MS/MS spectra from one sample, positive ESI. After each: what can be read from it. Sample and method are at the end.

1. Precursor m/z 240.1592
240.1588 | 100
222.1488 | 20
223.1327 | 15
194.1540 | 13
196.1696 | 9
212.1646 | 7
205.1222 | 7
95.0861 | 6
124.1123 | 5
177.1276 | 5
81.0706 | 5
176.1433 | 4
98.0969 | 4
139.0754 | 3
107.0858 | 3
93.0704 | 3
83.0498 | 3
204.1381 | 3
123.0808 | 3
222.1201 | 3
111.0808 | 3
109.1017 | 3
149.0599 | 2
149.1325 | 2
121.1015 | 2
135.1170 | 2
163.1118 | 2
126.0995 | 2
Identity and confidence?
Ion formula C13H22NO3+; adduct and structure open. (p = 1.00). Observed at 375 s.
Peaks: 81.0706 C6H9+ (C7H13NO3 lost) | 83.0498 C5H7O+ (C8H15NO2 lost) | 93.0704 C7H9+ (C6H13NO3 lost) | 95.0861 C7H11+ (C6H11NO3 lost) | 98.0969 C6H12N+ (C7H10O3 lost) | 107.0858 C8H11+ (C5H11NO3 lost) | 109.1017 C8H13+ (C5H9NO3 lost) | 111.0808 C7H11O+ (C6H11NO2 lost) | 121.1015 C9H13+ (C4H9NO3 lost) | 123.0808 C8H11O+ (C5H11NO2 lost) | 124.1123 C8H14N+ (C5H8O3 lost) | 135.1170 C10H15+ (C3H7NO3 lost) | 139.0754 C8H11O2+ (C5H11NO lost) | 149.1325 C11H17+ (C2H5NO3 lost) | 163.1118 C11H15O+ (C2H7NO2 lost) | 176.1433 C12H18N+ (CH2O2 + H2O lost) | 177.1276 C12H17O+ (CH5NO2 lost) | 194.1540 C12H20NO+ (CH2O2 lost) | 196.1696 C12H22NO+ (CO2 lost) | 204.1381 C13H18NO+ (2 H2O lost) | 205.1222 C13H17O2+ (H2O + NH3 lost) | 212.1646 C12H22NO2+ (CO lost) | 222.1488 C13H20NO2+ (H2O lost) | 223.1327 C13H19O3+ (NH3 lost) | 240.1588 C13H22NO3+ (precursor)

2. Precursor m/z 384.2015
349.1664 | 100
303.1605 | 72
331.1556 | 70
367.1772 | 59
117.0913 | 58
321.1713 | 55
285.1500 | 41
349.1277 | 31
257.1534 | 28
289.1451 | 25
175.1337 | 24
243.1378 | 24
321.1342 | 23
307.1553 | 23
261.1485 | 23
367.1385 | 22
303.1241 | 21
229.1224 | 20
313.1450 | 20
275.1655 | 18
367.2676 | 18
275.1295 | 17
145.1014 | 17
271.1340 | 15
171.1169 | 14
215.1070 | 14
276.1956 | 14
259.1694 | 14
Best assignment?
C19H30NO7+; most likely C19H26O7 as [M+NH4]+. No structure assigned. (p = 0.96). Observed at 379 s.
Peaks: 117.0913 C6H13O2+ | 171.1169 C13H15+ | 175.1337 C9H19O3+ | 243.1378 C16H19O2+ (C3H11NO5 lost) | 259.1694 C17H23O2+ (C2H7NO5 lost) | 261.1485 C16H21O3+ (C3H9NO4 lost) | 271.1340 C17H19O3+ (C2H11NO4 lost) | 275.1295 C16H19O4+ (C3H11NO3 lost) | 275.1655 C17H23O3+ (C2H7NO4 lost) | 285.1500 C18H21O3+ (CH9NO4 lost) | 289.1451 C17H21O4+ (C2H9NO3 lost) | 303.1241 C17H19O5+ (C2H11NO2 lost) | 303.1605 C18H23O4+ (CH7NO3 lost) | 307.1553 C17H23O5+ (C2H7NO2 lost) | 313.1450 C19H21O4+ (H9NO3 lost) | 321.1342 C17H21O6+ (C2H9NO lost) | 321.1713 C18H25O5+ (CH5NO2 lost) | 331.1556 C19H23O5+ (2 H2O + NH3 lost) | 349.1664 C19H25O6+ (H2O + NH3 lost) | 367.1772 C19H27O7+ (NH3 lost)

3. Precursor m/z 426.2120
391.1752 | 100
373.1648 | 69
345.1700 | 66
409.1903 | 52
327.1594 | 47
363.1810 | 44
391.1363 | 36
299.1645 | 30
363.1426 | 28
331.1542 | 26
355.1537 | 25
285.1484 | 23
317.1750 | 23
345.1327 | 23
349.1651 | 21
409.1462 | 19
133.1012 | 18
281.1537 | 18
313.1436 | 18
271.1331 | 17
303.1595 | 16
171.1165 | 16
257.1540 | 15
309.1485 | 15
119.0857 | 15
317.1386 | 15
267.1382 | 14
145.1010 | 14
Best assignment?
C21H32NO8+; most likely C21H28O8 as [M+NH4]+. No structure assigned. (p = 0.95). Observed at 376 s.
Peaks: 119.0857 C9H11+ | 171.1165 C13H15+ | 257.1540 C17H21O2+ (C4H11NO6 lost) | 267.1382 C18H19O2+ (C3H13NO6 lost) | 281.1537 C19H21O2+ (C2H11NO6 lost) | 285.1484 C18H21O3+ (C3H11NO5 lost) | 299.1645 C19H23O3+ (C2H9NO5 lost) | 303.1595 C18H23O4+ (C3H9NO4 lost) | 309.1485 C20H21O3+ (CH11NO5 lost) | 313.1436 C19H21O4+ (C2H11NO4 lost) | 317.1386 C18H21O5+ (C3H11NO3 lost) | 317.1750 C19H25O4+ (C2H7NO4 lost) | 327.1594 C20H23O4+ (CH9NO4 lost) | 331.1542 C19H23O5+ (C2H9NO3 lost) | 345.1700 C20H25O5+ (CH7NO3 lost) | 349.1651 C19H25O6+ (C2H7NO2 lost) | 363.1810 C20H27O6+ (CH5NO2 lost) | 373.1648 C21H25O6+ (2 H2O + NH3 lost) | 391.1752 C21H27O7+ (H2O + NH3 lost)

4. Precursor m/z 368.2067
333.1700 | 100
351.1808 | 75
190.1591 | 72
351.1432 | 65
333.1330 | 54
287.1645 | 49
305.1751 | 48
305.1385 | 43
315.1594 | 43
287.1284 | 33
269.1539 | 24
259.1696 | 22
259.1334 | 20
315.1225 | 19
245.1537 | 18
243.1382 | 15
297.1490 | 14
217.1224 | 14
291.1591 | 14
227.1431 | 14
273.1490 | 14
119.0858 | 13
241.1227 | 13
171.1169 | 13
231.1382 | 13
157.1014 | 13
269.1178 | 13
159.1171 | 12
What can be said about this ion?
Ion formula C19H30NO6+; adduct and structure open. (p = 1.00). Observed at 385 s.
Peaks: 119.0858 C9H11+ | 159.1171 C12H15+ | 171.1169 C13H15+ (C6H15NO6 lost) | 190.1591 C13H20N+ (C6H10O6 lost) | 217.1224 C14H17O2+ (C5H13NO4 lost) | 227.1431 C16H19O+ (C3H11NO5 lost) | 231.1382 C15H19O2+ (C4H11NO4 lost) | 241.1227 C16H17O2+ (C3H13NO4 lost) | 243.1382 C16H19O2+ (C3H11NO4 lost) | 245.1537 C16H21O2+ (C3H9NO4 lost) | 259.1334 C16H19O3+ (C3H11NO3 lost) | 259.1696 C17H23O2+ (C2H7NO4 lost) | 269.1178 C17H17O3+ (C2H13NO3 lost) | 269.1539 C18H21O2+ (CH9NO4 lost) | 273.1490 C17H21O3+ (C2H9NO3 lost) | 287.1284 C17H19O4+ (C2H11NO2 lost) | 287.1645 C18H23O3+ (CH7NO3 lost) | 291.1591 C17H23O4+ (C2H7NO2 lost) | 297.1490 C19H21O3+ (H9NO3 lost) | 305.1385 C17H21O5+ (C2H9NO lost) | 305.1751 C18H25O4+ (CH5NO2 lost) | 315.1594 C19H23O4+ (2 H2O + NH3 lost) | 333.1700 C19H25O5+ (H2O + NH3 lost) | 351.1808 C19H27O6+ (NH3 lost)

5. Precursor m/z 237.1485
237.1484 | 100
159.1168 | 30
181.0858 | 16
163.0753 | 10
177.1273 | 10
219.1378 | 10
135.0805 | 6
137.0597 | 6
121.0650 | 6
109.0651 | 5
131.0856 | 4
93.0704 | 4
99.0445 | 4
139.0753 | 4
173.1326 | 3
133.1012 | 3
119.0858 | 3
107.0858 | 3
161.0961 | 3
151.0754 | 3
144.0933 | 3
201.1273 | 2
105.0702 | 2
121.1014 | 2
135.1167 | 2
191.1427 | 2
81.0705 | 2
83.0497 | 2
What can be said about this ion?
C14H21O3+; most likely C14H20O3 as [M+H]+. No structure assigned. (p = 0.90). Observed at 367 s.
Peaks: 81.0705 C6H9+ (C8H12O3 lost) | 83.0497 C5H7O+ (C9H14O2 lost) | 93.0704 C7H9+ (C7H12O3 lost) | 99.0445 C5H7O2+ (C9H14O lost) | 105.0702 C8H9+ (C6H12O3 lost) | 107.0858 C8H11+ (C6H10O3 lost) | 109.0651 C7H9O+ (C7H12O2 lost) | 119.0858 C9H11+ (C5H10O3 lost) | 121.0650 C8H9O+ (C6H12O2 lost) | 121.1014 C9H13+ (C5H8O3 lost) | 131.0856 C10H11+ (C4H10O3 lost) | 135.0805 C9H11O+ (C5H10O2 lost) | 135.1167 C10H15+ (C4H6O3 lost) | 137.0597 C8H9O2+ (C6H12O lost) | 139.0753 C8H11O2+ (C6H10O lost) | 151.0754 C9H11O2+ (C5H10O lost) | 159.1168 C12H15+ (C2H6O3 lost) | 161.0961 C11H13O+ (C3H8O2 lost) | 163.0753 C10H11O2+ (C4H10O lost) | 173.1326 C13H17+ (CH2O2 + H2O lost) | 177.1273 C12H17O+ (C2H4O2 lost) | 181.0858 C10H13O3+ (C4H8 lost) | 191.1427 C13H19O+ (CH2O2 lost) | 201.1273 C14H17O+ (2 H2O lost) | 219.1378 C14H19O2+ (H2O lost) | 237.1484 C14H21O3+ (precursor)

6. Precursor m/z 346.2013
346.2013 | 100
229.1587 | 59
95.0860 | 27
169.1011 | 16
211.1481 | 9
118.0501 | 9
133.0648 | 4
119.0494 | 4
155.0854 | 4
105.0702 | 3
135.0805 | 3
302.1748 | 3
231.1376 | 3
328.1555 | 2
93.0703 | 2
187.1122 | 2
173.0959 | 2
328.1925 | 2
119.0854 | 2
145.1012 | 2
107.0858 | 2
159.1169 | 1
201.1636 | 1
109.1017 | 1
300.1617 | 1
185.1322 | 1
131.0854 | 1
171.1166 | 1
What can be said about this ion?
Ion formula C20H28NO4+; adduct and structure open. (p = 1.00). Observed at 387 s.
Peaks: 95.0860 C7H11+ | 105.0702 C8H9+ | 118.0501 C4H8NO3+ | 119.0494 C8H7O+ | 133.0648 C9H9O+ | 135.0805 C9H11O+ | 155.0854 C12H11+ (C8H17NO4 lost) | 169.1011 C13H13+ (C7H15NO4 lost) | 211.1481 C16H19+ (C4H9NO4 lost) | 229.1587 C16H21O+ (C4H7NO3 lost) | 346.2013 C20H28NO4+ (precursor)

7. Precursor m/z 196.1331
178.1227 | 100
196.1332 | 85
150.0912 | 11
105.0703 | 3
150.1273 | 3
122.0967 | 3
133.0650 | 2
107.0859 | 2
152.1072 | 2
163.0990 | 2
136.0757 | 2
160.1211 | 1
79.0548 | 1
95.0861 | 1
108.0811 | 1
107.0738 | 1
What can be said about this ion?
Ion formula C11H18NO2+; adduct and structure open. (p = 1.00). Observed at 362 s.
Peaks: 150.0912 C9H12NO+ (C2H6O lost) | 178.1227 C11H16NO+ (H2O lost) | 196.1332 C11H18NO2+ (precursor)

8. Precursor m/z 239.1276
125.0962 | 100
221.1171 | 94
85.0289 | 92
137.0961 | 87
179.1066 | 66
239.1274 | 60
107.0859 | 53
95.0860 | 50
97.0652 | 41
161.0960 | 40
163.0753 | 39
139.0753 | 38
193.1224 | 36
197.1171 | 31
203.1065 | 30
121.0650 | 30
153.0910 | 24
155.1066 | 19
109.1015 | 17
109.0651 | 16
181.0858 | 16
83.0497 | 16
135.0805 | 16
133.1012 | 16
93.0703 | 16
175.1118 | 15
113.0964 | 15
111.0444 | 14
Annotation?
C13H19O4+; most likely C13H18O4 as [M+H]+. No structure assigned. (p = 0.96). Observed at 376 s.
Peaks: 83.0497 C5H7O+ (C8H12O3 lost) | 85.0289 C4H5O2+ (C9H14O2 lost) | 93.0703 C7H9+ (C6H10O4 lost) | 95.0860 C7H11+ (C6H8O4 lost) | 97.0652 C6H9O+ (C7H10O3 lost) | 107.0859 C8H11+ (C5H8O4 lost) | 109.0651 C7H9O+ (C6H10O3 lost) | 109.1015 C8H13+ (C5H6O4 lost) | 111.0444 C6H7O2+ (C7H12O2 lost) | 113.0964 C7H13O+ (C6H6O3 lost) | 121.0650 C8H9O+ (C5H10O3 lost) | 125.0962 C8H13O+ (C5H6O3 lost) | 135.0805 C9H11O+ (C4H8O3 lost) | 137.0961 C9H13O+ (C4H6O3 lost) | 139.0753 C8H11O2+ (C5H8O2 lost) | 153.0910 C9H13O2+ (C4H6O2 lost) | 155.1066 C9H15O2+ (C4H4O2 lost) | 161.0960 C11H13O+ (C2H6O3 lost) | 163.0753 C10H11O2+ (C3H8O2 lost) | 175.1118 C12H15O+ (CH2O2 + H2O lost) | 179.1066 C11H15O2+ (C2H4O2 lost) | 181.0858 C10H13O3+ (C3H6O lost) | 193.1224 C12H17O2+ (CH2O2 lost) | 197.1171 C11H17O3+ (C2H2O lost) | 203.1065 C13H15O2+ (2 H2O lost) | 221.1171 C13H17O3+ (H2O lost) | 239.1274 C13H19O4+ (precursor)

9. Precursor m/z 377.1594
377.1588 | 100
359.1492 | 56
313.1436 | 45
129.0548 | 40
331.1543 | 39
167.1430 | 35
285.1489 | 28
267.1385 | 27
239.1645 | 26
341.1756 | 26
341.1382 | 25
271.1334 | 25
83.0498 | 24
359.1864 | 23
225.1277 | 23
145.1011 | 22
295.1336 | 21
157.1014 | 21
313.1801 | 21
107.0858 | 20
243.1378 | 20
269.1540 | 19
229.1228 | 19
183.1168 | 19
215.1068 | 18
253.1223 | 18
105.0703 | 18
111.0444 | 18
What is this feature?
Ion formula C20H25O7+; adduct and structure open. (p = 1.00). Observed at 369 s.
Peaks: 83.0498 C5H7O+ | 105.0703 C8H9+ | 107.0858 C8H11+ | 111.0444 C6H7O2+ | 129.0548 C6H9O3+ | 167.1430 C11H19O+ | 183.1168 C14H15+ (C6H10O7 lost) | 215.1068 C14H15O2+ (C6H10O5 lost) | 225.1277 C16H17O+ (C4H8O6 lost) | 229.1228 C15H17O2+ (C5H8O5 lost) | 243.1378 C16H19O2+ (C4H6O5 lost) | 253.1223 C17H17O2+ (C3H8O5 lost) | 267.1385 C18H19O2+ (C2H6O5 lost) | 269.1540 C18H21O2+ (C2H4O5 lost) | 271.1334 C17H19O3+ (C3H6O4 lost) | 285.1489 C18H21O3+ (C2H4O4 lost) | 295.1336 C19H19O3+ (CH6O4 lost) | 313.1436 C19H21O4+ (CH2O2 + H2O lost) | 331.1543 C19H23O5+ (CH2O2 lost) | 341.1382 C20H21O5+ (2 H2O lost) | 359.1492 C20H23O6+ (H2O lost) | 377.1588 C20H25O7+ (precursor)

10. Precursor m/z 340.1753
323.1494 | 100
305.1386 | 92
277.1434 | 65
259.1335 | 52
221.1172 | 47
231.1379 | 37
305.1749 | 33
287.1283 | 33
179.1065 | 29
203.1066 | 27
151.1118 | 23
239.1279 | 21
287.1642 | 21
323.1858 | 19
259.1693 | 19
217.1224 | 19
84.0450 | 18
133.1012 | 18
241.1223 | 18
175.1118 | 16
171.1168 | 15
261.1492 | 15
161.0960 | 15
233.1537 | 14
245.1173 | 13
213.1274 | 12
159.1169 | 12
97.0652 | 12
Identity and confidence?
Ion formula C17H26NO6+; adduct and structure open. (p = 1.00). Observed at 381 s.
Peaks: 97.0652 C6H9O+ | 151.1118 C10H15O+ (C7H11NO5 lost) | 159.1169 C12H15+ (C5H11NO6 lost) | 161.0960 C11H13O+ (C6H13NO5 lost) | 171.1168 C13H15+ (C4H11NO6 lost) | 175.1118 C12H15O+ (C5H11NO5 lost) | 179.1065 C11H15O2+ (C6H11NO4 lost) | 203.1066 C13H15O2+ (C4H11NO4 lost) | 213.1274 C15H17O+ (C2H9NO5 lost) | 217.1224 C14H17O2+ (C3H9NO4 lost) | 221.1172 C13H17O3+ (C4H9NO3 lost) | 231.1379 C15H19O2+ (C2H7NO4 lost) | 233.1537 C15H21O2+ (C2H5NO4 lost) | 239.1279 C13H19O4+ (C4H7NO2 lost) | 241.1223 C16H17O2+ (CH9NO4 lost) | 245.1173 C15H17O3+ (C2H9NO3 lost) | 259.1335 C16H19O3+ (CH7NO3 lost) | 261.1492 C16H21O3+ (CH5NO3 lost) | 277.1434 C16H21O4+ (CH5NO2 lost) | 287.1283 C17H19O4+ (2 H2O + NH3 lost) | 305.1386 C17H21O5+ (H2O + NH3 lost) | 323.1494 C17H23O6+ (NH3 lost)

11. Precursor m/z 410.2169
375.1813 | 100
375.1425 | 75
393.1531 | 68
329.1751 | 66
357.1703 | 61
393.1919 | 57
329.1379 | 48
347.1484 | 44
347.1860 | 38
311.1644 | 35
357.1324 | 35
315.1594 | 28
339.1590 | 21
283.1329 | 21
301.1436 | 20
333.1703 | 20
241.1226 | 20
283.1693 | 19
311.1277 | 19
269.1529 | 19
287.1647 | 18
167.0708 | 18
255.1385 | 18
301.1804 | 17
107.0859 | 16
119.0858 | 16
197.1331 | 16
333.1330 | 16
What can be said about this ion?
C21H32NO7+; most likely C21H28O7 as [M+NH4]+. No structure assigned. (p = 0.95). Observed at 389 s.
Peaks: 107.0859 C8H11+ | 119.0858 C9H11+ | 167.0708 C9H11O3+ | 197.1331 C15H17+ | 283.1329 C18H19O3+ (C3H13NO4 lost) | 283.1693 C19H23O2+ (C2H9NO5 lost) | 287.1647 C18H23O3+ (C3H9NO4 lost) | 301.1436 C18H21O4+ (C3H11NO3 lost) | 301.1804 C19H25O3+ (C2H7NO4 lost) | 311.1277 C19H19O4+ (C2H13NO3 lost) | 311.1644 C20H23O3+ (CH9NO4 lost) | 315.1594 C19H23O4+ (C2H9NO3 lost) | 329.1751 C20H25O4+ (CH7NO3 lost) | 333.1703 C19H25O5+ (C2H7NO2 lost) | 339.1590 C21H23O4+ (H9NO3 lost) | 347.1860 C20H27O5+ (CH5NO2 lost) | 357.1703 C21H25O5+ (2 H2O + NH3 lost) | 375.1813 C21H27O6+ (H2O + NH3 lost) | 393.1919 C21H29O7+ (NH3 lost)

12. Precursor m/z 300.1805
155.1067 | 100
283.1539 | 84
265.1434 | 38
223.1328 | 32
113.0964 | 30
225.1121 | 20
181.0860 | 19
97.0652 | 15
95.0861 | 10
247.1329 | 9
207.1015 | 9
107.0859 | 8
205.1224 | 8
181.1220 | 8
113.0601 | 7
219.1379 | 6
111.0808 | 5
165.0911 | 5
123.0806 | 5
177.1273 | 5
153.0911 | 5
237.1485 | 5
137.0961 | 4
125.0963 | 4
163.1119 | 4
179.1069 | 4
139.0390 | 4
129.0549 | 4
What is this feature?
C15H26NO5+; most likely C15H22O5 as [M+NH4]+. No structure assigned. (p = 0.99). Observed at 391 s.
Peaks: 95.0861 C7H11+ | 97.0652 C6H9O+ | 107.0859 C8H11+ (C7H15NO5 lost) | 111.0808 C7H11O+ (C8H15NO4 lost) | 113.0601 C6H9O2+ (C9H17NO3 lost) | 113.0964 C7H13O+ (C8H13NO4 lost) | 123.0806 C8H11O+ (C7H15NO4 lost) | 125.0963 C8H13O+ (C7H13NO4 lost) | 137.0961 C9H13O+ (C6H13NO4 lost) | 153.0911 C9H13O2+ (C6H13NO3 lost) | 155.1067 C9H15O2+ (C6H11NO3 lost) | 163.1119 C11H15O+ (C4H11NO4 lost) | 165.0911 C10H13O2+ (C5H13NO3 lost) | 177.1273 C12H17O+ (C3H9NO4 lost) | 181.0860 C10H13O3+ (C5H13NO2 lost) | 181.1220 C11H17O2+ (C4H9NO3 lost) | 205.1224 C13H17O2+ (C2H9NO3 lost) | 207.1015 C12H15O3+ (C3H11NO2 lost) | 219.1379 C14H19O2+ (CH7NO3 lost) | 223.1328 C13H19O3+ (C2H7NO2 lost) | 225.1121 C12H17O4+ (C3H9NO lost) | 237.1485 C14H21O3+ (CH5NO2 lost) | 247.1329 C15H19O3+ (2 H2O + NH3 lost) | 265.1434 C15H21O4+ (H2O + NH3 lost) | 283.1539 C15H23O5+ (NH3 lost)

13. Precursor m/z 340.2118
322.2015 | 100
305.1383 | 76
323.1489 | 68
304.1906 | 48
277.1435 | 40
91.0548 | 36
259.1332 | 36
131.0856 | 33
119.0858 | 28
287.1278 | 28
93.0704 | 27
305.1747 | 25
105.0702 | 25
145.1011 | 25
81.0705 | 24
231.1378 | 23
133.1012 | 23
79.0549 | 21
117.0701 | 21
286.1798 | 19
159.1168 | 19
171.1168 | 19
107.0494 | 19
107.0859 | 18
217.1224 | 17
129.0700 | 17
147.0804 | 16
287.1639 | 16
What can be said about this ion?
Ion formula C18H30NO5+; adduct and structure open. (p = 0.99). Observed at 374 s.
Peaks: 79.0549 C6H7+ | 81.0705 C6H9+ | 91.0548 C7H7+ | 93.0704 C7H9+ | 105.0702 C8H9+ | 107.0494 C7H7O+ | 107.0859 C8H11+ | 117.0701 C9H9+ | 119.0858 C9H11+ | 129.0700 C10H9+ | 131.0856 C10H11+ | 147.0804 C10H11O+ (C8H19NO4 lost) | 159.1168 C12H15+ (C6H15NO5 lost) | 171.1168 C13H15+ (C5H15NO5 lost) | 231.1378 C15H19O2+ (C3H11NO3 lost) | 259.1332 C16H19O3+ (C2H11NO2 lost) | 277.1435 C16H21O4+ (C2H9NO lost) | 304.1906 C18H26NO3+ (2 H2O lost) | 305.1747 C18H25O4+ (H2O + NH3 lost) | 322.2015 C18H28NO4+ (H2O lost)

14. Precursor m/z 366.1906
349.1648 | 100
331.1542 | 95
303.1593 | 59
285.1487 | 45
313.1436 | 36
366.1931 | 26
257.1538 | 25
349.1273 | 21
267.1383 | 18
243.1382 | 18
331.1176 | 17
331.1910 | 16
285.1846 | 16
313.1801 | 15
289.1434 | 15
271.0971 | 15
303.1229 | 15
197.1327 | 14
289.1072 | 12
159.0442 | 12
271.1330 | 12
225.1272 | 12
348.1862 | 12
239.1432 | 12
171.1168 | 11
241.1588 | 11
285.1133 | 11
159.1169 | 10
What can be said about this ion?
C19H28NO6+; most likely C19H24O6 as [M+NH4]+. No structure assigned. (p = 0.97). Observed at 378 s.
Peaks: 159.0442 C10H7O2+ | 159.1169 C12H15+ | 171.1168 C13H15+ (C6H13NO6 lost) | 197.1327 C15H17+ (C4H11NO6 lost) | 225.1272 C16H17O+ (C3H11NO5 lost) | 239.1432 C17H19O+ (C2H9NO5 lost) | 241.1588 C17H21O+ (C2H7NO5 lost) | 243.1382 C16H19O2+ (C3H9NO4 lost) | 257.1538 C17H21O2+ (C2H7NO4 lost) | 267.1383 C18H19O2+ (CH9NO4 lost) | 271.0971 C16H15O4+ (C3H13NO2 lost) | 271.1330 C17H19O3+ (C2H9NO3 lost) | 285.1133 C17H17O4+ (C2H11NO2 lost) | 285.1487 C18H21O3+ (CH7NO3 lost) | 289.1072 C16H17O5+ (C3H11NO lost) | 289.1434 C17H21O4+ (C2H7NO2 lost) | 303.1229 C17H19O5+ (C2H9NO lost) | 303.1593 C18H23O4+ (CH5NO2 lost) | 313.1436 C19H21O4+ (2 H2O + NH3 lost) | 331.1542 C19H23O5+ (H2O + NH3 lost) | 349.1648 C19H25O6+ (NH3 lost) | 366.1931 C19H28NO6+ (precursor)

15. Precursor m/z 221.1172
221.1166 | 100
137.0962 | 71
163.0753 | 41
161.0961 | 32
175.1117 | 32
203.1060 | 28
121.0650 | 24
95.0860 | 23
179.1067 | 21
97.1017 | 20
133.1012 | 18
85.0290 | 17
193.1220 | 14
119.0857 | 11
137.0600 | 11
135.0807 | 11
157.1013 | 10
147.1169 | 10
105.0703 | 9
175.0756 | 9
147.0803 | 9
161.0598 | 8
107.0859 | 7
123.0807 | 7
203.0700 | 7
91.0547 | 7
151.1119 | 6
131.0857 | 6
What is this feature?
Ion formula C13H17O3+; adduct and structure open. (p = 1.00). Observed at 367 s.
Peaks: 85.0290 C4H5O2+ (C9H12O lost) | 91.0547 C7H7+ (C6H10O3 lost) | 95.0860 C7H11+ (C6H6O3 lost) | 97.1017 C7H13+ (C6H4O3 lost) | 105.0703 C8H9+ (C5H8O3 lost) | 107.0859 C8H11+ (C5H6O3 lost) | 119.0857 C9H11+ (C4H6O3 lost) | 121.0650 C8H9O+ (C5H8O2 lost) | 123.0807 C8H11O+ (C5H6O2 lost) | 131.0857 C10H11+ (C3H6O3 lost) | 135.0807 C9H11O+ (C4H6O2 lost) | 137.0600 C8H9O2+ (C5H8O lost) | 137.0962 C9H13O+ (C4H4O2 lost) | 147.0803 C10H11O+ (C3H6O2 lost) | 147.1169 C11H15+ (C2H2O3 lost) | 151.1119 C10H15O+ (C3H2O2 lost) | 161.0598 C10H9O2+ (C3H8O lost) | 161.0961 C11H13O+ (C2H4O2 lost) | 163.0753 C10H11O2+ (C3H6O lost) | 175.0756 C11H11O2+ (C2H6O lost) | 175.1117 C12H15O+ (CH2O2 lost) | 179.1067 C11H15O2+ (C2H2O lost) | 193.1220 C12H17O2+ (CO lost) | 221.1166 C13H17O3+ (precursor)

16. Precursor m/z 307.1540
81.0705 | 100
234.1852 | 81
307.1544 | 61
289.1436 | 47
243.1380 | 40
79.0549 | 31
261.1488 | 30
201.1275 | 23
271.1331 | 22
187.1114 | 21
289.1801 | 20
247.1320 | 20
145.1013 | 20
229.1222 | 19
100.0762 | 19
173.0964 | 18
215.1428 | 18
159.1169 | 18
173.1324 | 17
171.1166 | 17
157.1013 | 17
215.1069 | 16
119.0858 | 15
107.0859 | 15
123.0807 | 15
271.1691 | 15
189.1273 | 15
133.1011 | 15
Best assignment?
Ion formula C17H23O5+; adduct and structure open. (p = 1.00). Observed at 384 s.
Peaks: 79.0549 C6H7+ | 81.0705 C6H9+ | 107.0859 C8H11+ | 119.0858 C9H11+ (C8H12O5 lost) | 123.0807 C8H11O+ (C9H12O4 lost) | 159.1169 C12H15+ (C5H8O5 lost) | 171.1166 C13H15+ (C4H8O5 lost) | 173.0964 C12H13O+ (C5H10O4 lost) | 173.1324 C13H17+ (C4H6O5 lost) | 187.1114 C13H15O+ (C4H8O4 lost) | 189.1273 C13H17O+ (C4H6O4 lost) | 201.1275 C14H17O+ (C3H6O4 lost) | 215.1069 C14H15O2+ (C3H8O3 lost) | 215.1428 C15H19O+ (C2H4O4 lost) | 229.1222 C15H17O2+ (C2H6O3 lost) | 243.1380 C16H19O2+ (CH2O2 + H2O lost) | 261.1488 C16H21O3+ (CH2O2 lost) | 271.1331 C17H19O3+ (2 H2O lost) | 289.1436 C17H21O4+ (H2O lost) | 307.1544 C17H23O5+ (precursor)

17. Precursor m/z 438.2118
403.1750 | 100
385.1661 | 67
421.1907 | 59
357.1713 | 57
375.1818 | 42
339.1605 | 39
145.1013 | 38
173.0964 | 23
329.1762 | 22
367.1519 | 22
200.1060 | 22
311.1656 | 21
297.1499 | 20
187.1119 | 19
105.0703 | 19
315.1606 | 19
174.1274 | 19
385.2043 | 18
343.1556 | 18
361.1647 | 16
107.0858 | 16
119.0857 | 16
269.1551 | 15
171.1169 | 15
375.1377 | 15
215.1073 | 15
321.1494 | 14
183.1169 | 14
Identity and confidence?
C22H32NO8+; most likely C22H28O8 as [M+NH4]+. No structure assigned. (p = 0.93). Observed at 386 s.
Peaks: 105.0703 C8H9+ | 107.0858 C8H11+ | 119.0857 C9H11+ | 171.1169 C13H15+ | 173.0964 C12H13O+ | 174.1274 C12H16N+ | 183.1169 C14H15+ | 187.1119 C13H15O+ | 215.1073 C14H15O2+ | 269.1551 C18H21O2+ (C4H11NO6 lost) | 297.1499 C19H21O3+ (C3H11NO5 lost) | 311.1656 C20H23O3+ (C2H9NO5 lost) | 315.1606 C19H23O4+ (C3H9NO4 lost) | 321.1494 C21H21O3+ (CH11NO5 lost) | 329.1762 C20H25O4+ (C2H7NO4 lost) | 339.1605 C21H23O4+ (CH9NO4 lost) | 343.1556 C20H23O5+ (C2H9NO3 lost) | 357.1713 C21H25O5+ (CH7NO3 lost) | 361.1647 C20H25O6+ (C2H7NO2 lost) | 375.1818 C21H27O6+ (CH5NO2 lost) | 385.1661 C22H25O6+ (2 H2O + NH3 lost) | 403.1750 C22H27O7+ (H2O + NH3 lost)

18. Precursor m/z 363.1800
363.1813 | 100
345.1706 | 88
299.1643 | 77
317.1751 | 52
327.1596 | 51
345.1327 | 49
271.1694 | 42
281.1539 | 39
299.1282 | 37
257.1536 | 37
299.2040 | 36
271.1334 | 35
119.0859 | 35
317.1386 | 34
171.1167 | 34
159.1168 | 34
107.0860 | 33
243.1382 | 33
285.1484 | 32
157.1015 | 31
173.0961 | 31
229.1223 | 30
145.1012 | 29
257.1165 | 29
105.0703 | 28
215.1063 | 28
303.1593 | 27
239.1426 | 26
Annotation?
Ion formula C20H27O6+; adduct and structure open. (p = 1.00). Observed at 370 s.
Peaks: 105.0703 C8H9+ | 107.0860 C8H11+ | 119.0859 C9H11+ | 159.1168 C12H15+ | 171.1167 C13H15+ (C7H12O6 lost) | 173.0961 C12H13O+ (C8H14O5 lost) | 229.1223 C15H17O2+ (C5H10O4 lost) | 243.1382 C16H19O2+ (C4H8O4 lost) | 257.1536 C17H21O2+ (C3H6O4 lost) | 271.1334 C17H19O3+ (C3H8O3 lost) | 271.1694 C18H23O2+ (C2H4O4 lost) | 281.1539 C19H21O2+ (CH6O4 lost) | 285.1484 C18H21O3+ (C2H6O3 lost) | 299.1282 C18H19O4+ (C2H8O2 lost) | 299.1643 C19H23O3+ (CH2O2 + H2O lost) | 303.1593 C18H23O4+ (C2H4O2 lost) | 317.1386 C18H21O5+ (C2H6O lost) | 317.1751 C19H25O4+ (CH2O2 lost) | 327.1596 C20H23O4+ (2 H2O lost) | 345.1706 C20H25O5+ (H2O lost) | 363.1813 C20H27O6+ (precursor)

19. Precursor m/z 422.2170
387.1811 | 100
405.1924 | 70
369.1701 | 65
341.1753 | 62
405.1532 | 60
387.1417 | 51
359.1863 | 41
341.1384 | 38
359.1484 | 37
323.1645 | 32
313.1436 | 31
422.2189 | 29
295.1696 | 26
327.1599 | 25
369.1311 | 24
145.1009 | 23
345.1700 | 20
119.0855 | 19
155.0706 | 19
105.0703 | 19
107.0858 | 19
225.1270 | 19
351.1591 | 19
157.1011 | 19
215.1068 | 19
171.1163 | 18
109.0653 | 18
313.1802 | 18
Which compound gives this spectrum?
C22H32NO7+; most likely C22H28O7 as [M+NH4]+. No structure assigned. (p = 0.94). Observed at 390 s.
Peaks: 105.0703 C8H9+ | 107.0858 C8H11+ | 109.0653 C7H9O+ | 119.0855 C9H11+ | 155.0706 C8H11O3+ | 215.1068 C14H15O2+ | 295.1696 C20H23O2+ (C2H9NO5 lost) | 313.1436 C19H21O4+ (C3H11NO3 lost) | 313.1802 C20H25O3+ (C2H7NO4 lost) | 323.1645 C21H23O3+ (CH9NO4 lost) | 327.1599 C20H23O4+ (C2H9NO3 lost) | 341.1384 C20H21O5+ (C2H11NO2 lost) | 341.1753 C21H25O4+ (CH7NO3 lost) | 345.1700 C20H25O5+ (C2H7NO2 lost) | 351.1591 C22H23O4+ (H9NO3 lost) | 359.1863 C21H27O5+ (CH5NO2 lost) | 369.1701 C22H25O5+ (2 H2O + NH3 lost) | 387.1811 C22H27O6+ (H2O + NH3 lost) | 405.1924 C22H29O7+ (NH3 lost) | 422.2189 C22H32NO7+ (precursor)

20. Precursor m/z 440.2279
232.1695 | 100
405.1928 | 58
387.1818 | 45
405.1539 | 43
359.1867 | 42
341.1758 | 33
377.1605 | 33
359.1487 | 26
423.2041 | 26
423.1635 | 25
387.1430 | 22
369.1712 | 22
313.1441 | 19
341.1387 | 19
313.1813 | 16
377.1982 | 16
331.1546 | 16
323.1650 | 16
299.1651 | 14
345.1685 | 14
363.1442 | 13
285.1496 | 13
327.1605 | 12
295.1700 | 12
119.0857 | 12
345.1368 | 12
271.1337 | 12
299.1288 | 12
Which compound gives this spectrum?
Ion formula C22H34NO8+; adduct and structure open. (p = 0.99). Observed at 371 s.
Peaks: 119.0857 C9H11+ | 232.1695 C15H22NO+ | 295.1700 C20H23O2+ (C2H11NO6 lost) | 299.1651 C19H23O3+ (C3H11NO5 lost) | 313.1441 C19H21O4+ (C3H13NO4 lost) | 313.1813 C20H25O3+ (C2H9NO5 lost) | 323.1650 C21H23O3+ (CH11NO5 lost) | 327.1605 C20H23O4+ (C2H11NO4 lost) | 331.1546 C19H23O5+ (C3H11NO3 lost) | 341.1387 C20H21O5+ (C2H13NO3 lost) | 341.1758 C21H25O4+ (CH9NO4 lost) | 359.1867 C21H27O5+ (CH7NO3 lost) | 363.1442 C19H23O7+ (C3H11NO lost) | 369.1712 C22H25O5+ (H9NO3 lost) | 377.1605 C20H25O7+ (C2H9NO lost) | 377.1982 C21H29O6+ (CH5NO2 lost) | 387.1818 C22H27O6+ (2 H2O + NH3 lost) | 405.1928 C22H29O7+ (H2O + NH3 lost) | 423.2041 C22H31O8+ (NH3 lost)

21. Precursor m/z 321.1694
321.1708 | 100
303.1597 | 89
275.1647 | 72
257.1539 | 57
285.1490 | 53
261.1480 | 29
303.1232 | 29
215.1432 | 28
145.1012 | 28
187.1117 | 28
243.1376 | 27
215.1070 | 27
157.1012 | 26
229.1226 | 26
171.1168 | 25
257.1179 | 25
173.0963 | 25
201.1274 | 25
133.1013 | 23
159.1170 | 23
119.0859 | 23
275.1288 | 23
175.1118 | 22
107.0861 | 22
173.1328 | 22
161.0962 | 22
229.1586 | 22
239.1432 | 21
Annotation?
C18H25O5+; most likely C18H24O5 as [M+H]+. No structure assigned. (p = 0.90). Observed at 388 s.
Peaks: 107.0861 C8H11+ | 119.0859 C9H11+ | 159.1170 C12H15+ (C6H10O5 lost) | 161.0962 C11H13O+ (C7H12O4 lost) | 171.1168 C13H15+ (C5H10O5 lost) | 173.0963 C12H13O+ (C6H12O4 lost) | 173.1328 C13H17+ (C5H8O5 lost) | 175.1118 C12H15O+ (C6H10O4 lost) | 187.1117 C13H15O+ (C5H10O4 lost) | 201.1274 C14H17O+ (C4H8O4 lost) | 215.1070 C14H15O2+ (C4H10O3 lost) | 215.1432 C15H19O+ (C3H6O4 lost) | 229.1226 C15H17O2+ (C3H8O3 lost) | 229.1586 C16H21O+ (C2H4O4 lost) | 239.1432 C17H19O+ (CH6O4 lost) | 257.1179 C16H17O3+ (C2H8O2 lost) | 257.1539 C17H21O2+ (CH2O2 + H2O lost) | 275.1288 C16H19O4+ (C2H6O lost) | 275.1647 C17H23O3+ (CH2O2 lost) | 285.1490 C18H21O3+ (2 H2O lost) | 303.1597 C18H23O4+ (H2O lost) | 321.1708 C18H25O5+ (precursor)

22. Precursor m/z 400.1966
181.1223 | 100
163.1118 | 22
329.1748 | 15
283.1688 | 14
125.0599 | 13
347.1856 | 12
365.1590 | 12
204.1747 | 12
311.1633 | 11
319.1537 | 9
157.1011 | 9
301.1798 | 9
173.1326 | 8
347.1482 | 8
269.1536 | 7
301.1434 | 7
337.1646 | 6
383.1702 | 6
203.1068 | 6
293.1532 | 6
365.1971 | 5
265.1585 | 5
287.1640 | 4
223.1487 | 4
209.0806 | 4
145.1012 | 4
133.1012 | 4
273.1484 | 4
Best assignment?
C19H30NO8+; most likely C19H26O8 as [M+NH4]+. No structure assigned. (p = 0.91). Observed at 389 s.
Peaks: 125.0599 C7H9O2+ | 163.1118 C11H15O+ | 173.1326 C13H17+ | 181.1223 C11H17O2+ | 203.1068 C13H15O2+ (C6H15NO6 lost) | 204.1747 C14H22N+ (C5H8O8 lost) | 209.0806 C11H13O4+ (C8H17NO4 lost) | 223.1487 C17H19+ (C2H11NO8 lost) | 269.1536 C18H21O2+ (CH9NO6 lost) | 287.1640 C18H23O3+ (CH7NO5 lost) | 301.1434 C18H21O4+ (CH9NO4 lost) | 337.1646 C18H25O6+ (CH5NO2 lost) | 383.1702 C19H27O8+ (NH3 lost)

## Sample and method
Source given for the study: environmental samples
MS platform: Q Exactive
Preparation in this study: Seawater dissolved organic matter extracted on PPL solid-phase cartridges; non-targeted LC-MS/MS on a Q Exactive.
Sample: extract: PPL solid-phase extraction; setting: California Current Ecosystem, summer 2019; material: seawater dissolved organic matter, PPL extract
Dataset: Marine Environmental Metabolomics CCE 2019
